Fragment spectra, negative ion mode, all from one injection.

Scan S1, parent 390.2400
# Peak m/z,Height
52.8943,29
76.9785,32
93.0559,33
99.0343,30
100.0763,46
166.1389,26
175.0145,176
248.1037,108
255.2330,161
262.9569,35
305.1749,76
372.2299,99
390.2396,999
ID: Likely formula C21H33N3O4 ([M-H]-, ion C21H32N3O4-). (p = 0.77). Observed at 603 s. Energy setting: 35.
Structure candidates for C21H33N3O4 [M-H]-, most likely first: CC(C)(C)C(=O)Nc1cc(NC(=O)C(C)(C)C)c(O)c(NC(=O)C(C)(C)C)c1 (in silico) (0.15) | CC(C)(C)NC(=O)c1cc(NC(=O)C(C)(C)C)c(O)c(NC(=O)C(C)(C)C)c1 (0.04) | not listed (0.81)
Fragment ions: 93.0559 C3H9O3- | 100.0763 C5H10NO- | 248.1037 C12H14N3O3- | 305.1749 C18H25O4- (C3H7N3 lost) | 390.2396 C21H32N3O4- (precursor)

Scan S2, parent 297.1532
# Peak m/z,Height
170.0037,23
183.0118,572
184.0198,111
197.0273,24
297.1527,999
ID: Likely formula C16H26O3S ([M-H]-, ion C16H25O3S-). (p = 1.00). Observed at 595 s. Energy setting: 35.
Structure candidates for C16H26O3S [M-H]-, most likely first: 4-decan-3-ylbenzenesulfonic acid, CCCCCCCC(CC)c1ccc(S(=O)(=O)O)cc1 (0.19) | 4-decan-2-ylbenzenesulfonic acid, CCCCCCCCC(C)c1ccc(S(=O)(=O)O)cc1 (0.07) | 4-decylbenzenesulfonic acid, CCCCCCCCCCc1ccc(S(=O)(=O)O)cc1 (0.05) | 4-decan-5-ylbenzenesulfonic acid, CCCCCC(CCCC)c1ccc(S(=O)(=O)O)cc1 (0.04) | C10-LAS, CCCCCCC(CCC)c1ccc(S(=O)(=O)O)cc1 (0.04) | not listed (0.61)
Fragment ions: 183.0118 C8H7O3S- | 184.0198 C8H8O3S-• | 197.0273 C9H9O3S- | 297.1527 C16H25O3S- (precursor)

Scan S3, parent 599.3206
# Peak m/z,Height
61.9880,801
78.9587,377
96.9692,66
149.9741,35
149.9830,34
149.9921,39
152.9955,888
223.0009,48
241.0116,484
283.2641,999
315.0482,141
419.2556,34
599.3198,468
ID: Fragments are those of a lysophosphatidylinositol. Mass fits LPI 18:0, C27H53O12P, as [M-H]-. The spectrum gives chain length, not branching or attachment site. Observed at 603 s. Energy setting: 35.
Fragment ions: 78.9587 O3P- | 96.9692 H2O4P- | 152.9955 C3H6O5P- | 223.0009 C6H8O7P- | 241.0116 C6H10O8P- | 283.2641 C18H35O2- | 315.0482 C9H16O10P- | 599.3198 C27H52O12P- (precursor)

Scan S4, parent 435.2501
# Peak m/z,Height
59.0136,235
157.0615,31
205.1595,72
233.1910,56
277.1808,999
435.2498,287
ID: Likely formula C23H36N2O6 ([M-H]-, ion C23H35N2O6-). Likely class: Carboxylic acids and derivatives. (p = 0.97). Observed at 593 s. Energy setting: 35.
Structure candidates for C23H36N2O6 [M-H]-, most likely first: CC(C)(C)c1cc(CCC(=O)OCCNC(=O)C(=O)NCCO)cc(C(C)(C)C)c1O (in silico) (0.22) | not listed (0.78)
Fragment ions: 59.0136 C2H3O2- | 205.1595 C14H21O- | 233.1910 C16H25O- | 277.1808 C17H25O3- | 435.2498 C23H35N2O6- (precursor)

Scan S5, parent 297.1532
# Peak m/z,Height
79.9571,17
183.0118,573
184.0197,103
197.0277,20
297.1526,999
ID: Likely formula C16H26O3S ([M-H]-, ion C16H25O3S-). Likely class: Benzene and substituted derivatives. (p = 1.00). Observed at 600 s. Energy setting: 35.
Structure candidates for C16H26O3S [M-H]-, most likely first: 4-decan-3-ylbenzenesulfonic acid, CCCCCCCC(CC)c1ccc(S(=O)(=O)O)cc1 (0.19) | 4-decan-2-ylbenzenesulfonic acid, CCCCCCCCC(C)c1ccc(S(=O)(=O)O)cc1 (0.07) | 4-decylbenzenesulfonic acid, CCCCCCCCCCc1ccc(S(=O)(=O)O)cc1 (0.05) | 4-decan-5-ylbenzenesulfonic acid, CCCCCC(CCCC)c1ccc(S(=O)(=O)O)cc1 (0.04) | C10-LAS, CCCCCCC(CCC)c1ccc(S(=O)(=O)O)cc1 (0.04) | not listed (0.61)
Fragment ions: 183.0118 C8H7O3S- | 184.0197 C8H8O3S-• | 297.1526 C16H25O3S- (precursor)

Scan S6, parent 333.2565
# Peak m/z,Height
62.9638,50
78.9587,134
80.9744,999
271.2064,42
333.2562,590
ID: Likely formula C18H39O3P ([M-H]-, ion C18H38O3P-). (p = 0.95). Observed at 597 s. Energy setting: 35.
Structure candidates for C18H39O3P [M-H]-, most likely first: CCCCCCCCCCCCCCCCCCO[PH](=O)O (0.29) | octadecan-3-yl dihydrogen phosphite, CCCCCCCCCCCCCCCC(CC)OP(O)O (0.03) | CC(C)CCCCCCCCCCCCCCCOP(O)O (in silico) (0.03) | not listed (0.65)
Fragment ions: 78.9587 O3P- | 80.9744 H2O3P- | 333.2562 C18H38O3P- (precursor)

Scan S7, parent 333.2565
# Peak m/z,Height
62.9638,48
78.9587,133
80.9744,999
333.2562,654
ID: Likely formula C18H39O3P ([M-H]-, ion C18H38O3P-). (p = 0.95). Observed at 606 s. Energy setting: 35.
Structure candidates for C18H39O3P [M-H]-, most likely first: CCCCCCCCCCCCCCCCCCO[PH](=O)O (0.29) | octadecan-3-yl dihydrogen phosphite, CCCCCCCCCCCCCCCC(CC)OP(O)O (0.03) | CC(C)CCCCCCCCCCCCCCCOP(O)O (in silico) (0.03) | not listed (0.65)
Fragment ions: 78.9587 O3P- | 80.9744 H2O3P- | 333.2562 C18H38O3P- (precursor)

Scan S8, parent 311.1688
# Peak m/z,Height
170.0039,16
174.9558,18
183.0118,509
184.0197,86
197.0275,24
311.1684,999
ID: Likely formula C17H28O3S ([M-H]-, ion C17H27O3S-). (p = 0.99). Observed at 598 s. Energy setting: 35.
Structure candidates for C17H28O3S [M-H]-, most likely first: 4-undecan-3-ylbenzenesulfonic acid, CCCCCCCCC(CC)c1ccc(S(=O)(=O)O)cc1 (0.13) | 4-undecan-6-ylbenzenesulfonic acid, CCCCCC(CCCCC)c1ccc(S(=O)(=O)O)cc1 (0.11) | C11-LAS, CCCCCCC(CCCC)c1ccc(S(=O)(=O)O)cc1 (0.07) | 4-undecan-2-ylbenzenesulfonic acid, CCCCCCCCCC(C)c1ccc(S(=O)(=O)O)cc1 (0.07) | not listed (0.62)
Fragment ions: 183.0118 C8H7O3S- | 184.0197 C8H8O3S-• | 197.0275 C9H9O3S- | 311.1684 C17H27O3S- (precursor)

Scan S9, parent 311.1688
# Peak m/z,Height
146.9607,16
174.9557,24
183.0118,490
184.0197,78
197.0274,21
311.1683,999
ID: Likely formula C17H28O3S ([M-H]-, ion C17H27O3S-). (p = 0.99). Observed at 593 s. Energy setting: 35.
Structure candidates for C17H28O3S [M-H]-, most likely first: 4-undecan-3-ylbenzenesulfonic acid, CCCCCCCCC(CC)c1ccc(S(=O)(=O)O)cc1 (0.13) | 4-undecan-6-ylbenzenesulfonic acid, CCCCCC(CCCCC)c1ccc(S(=O)(=O)O)cc1 (0.11) | C11-LAS, CCCCCCC(CCCC)c1ccc(S(=O)(=O)O)cc1 (0.07) | 4-undecan-2-ylbenzenesulfonic acid, CCCCCCCCCC(C)c1ccc(S(=O)(=O)O)cc1 (0.07) | not listed (0.62)
Fragment ions: 183.0118 C8H7O3S- | 184.0197 C8H8O3S-• | 197.0274 C9H9O3S- | 311.1683 C17H27O3S- (precursor)

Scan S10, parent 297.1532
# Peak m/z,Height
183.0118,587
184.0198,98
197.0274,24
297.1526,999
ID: Likely formula C16H26O3S ([M-H]-, ion C16H25O3S-). Likely class: Benzene and substituted derivatives. (p = 1.00). Observed at 606 s. Energy setting: 35.
Structure candidates for C16H26O3S [M-H]-, most likely first: 4-decan-3-ylbenzenesulfonic acid, CCCCCCCC(CC)c1ccc(S(=O)(=O)O)cc1 (0.19) | 4-decan-2-ylbenzenesulfonic acid, CCCCCCCCC(C)c1ccc(S(=O)(=O)O)cc1 (0.07) | 4-decylbenzenesulfonic acid, CCCCCCCCCCc1ccc(S(=O)(=O)O)cc1 (0.05) | 4-decan-5-ylbenzenesulfonic acid, CCCCCC(CCCC)c1ccc(S(=O)(=O)O)cc1 (0.04) | C10-LAS, CCCCCCC(CCC)c1ccc(S(=O)(=O)O)cc1 (0.04) | not listed (0.61)
Fragment ions: 183.0118 C8H7O3S- | 184.0198 C8H8O3S-• | 197.0274 C9H9O3S- | 297.1526 C16H25O3S- (precursor)

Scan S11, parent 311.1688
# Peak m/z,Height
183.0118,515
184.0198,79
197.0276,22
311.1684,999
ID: The ion is C17H27O3S-. Likely class: Benzene and substituted derivatives. (p = 1.00). Observed at 604 s. Energy setting: 35.
Fragment ions: 183.0118 C8H7O3S- | 184.0198 C8H8O3S-• | 197.0276 C9H9O3S- | 311.1684 C17H27O3S- (precursor)

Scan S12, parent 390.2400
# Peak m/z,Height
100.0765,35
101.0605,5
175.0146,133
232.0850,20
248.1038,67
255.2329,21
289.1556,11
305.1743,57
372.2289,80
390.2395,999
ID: The ion is C21H32N3O4-. (p = 0.91). Observed at 597 s. Energy setting: 35.
Fragment ions: 100.0765 C5H10NO- | 101.0605 C5H9O2- | 232.0850 C12H12N2O3-• | 248.1038 C12H14N3O3- | 289.1556 C16H21N2O3- | 305.1743 C18H25O4- (C3H7N3 lost) | 372.2289 C21H30N3O3- (H2O lost) | 390.2395 C21H32N3O4- (precursor)

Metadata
Organism or sample type: Homo sapiens
Mass spectrometer: Thermo Fusion Tribrid Orbitrap
Treatment: before FMT-AID
Material: colon biopsy
Clinical group: ulcerative colitis
Sample: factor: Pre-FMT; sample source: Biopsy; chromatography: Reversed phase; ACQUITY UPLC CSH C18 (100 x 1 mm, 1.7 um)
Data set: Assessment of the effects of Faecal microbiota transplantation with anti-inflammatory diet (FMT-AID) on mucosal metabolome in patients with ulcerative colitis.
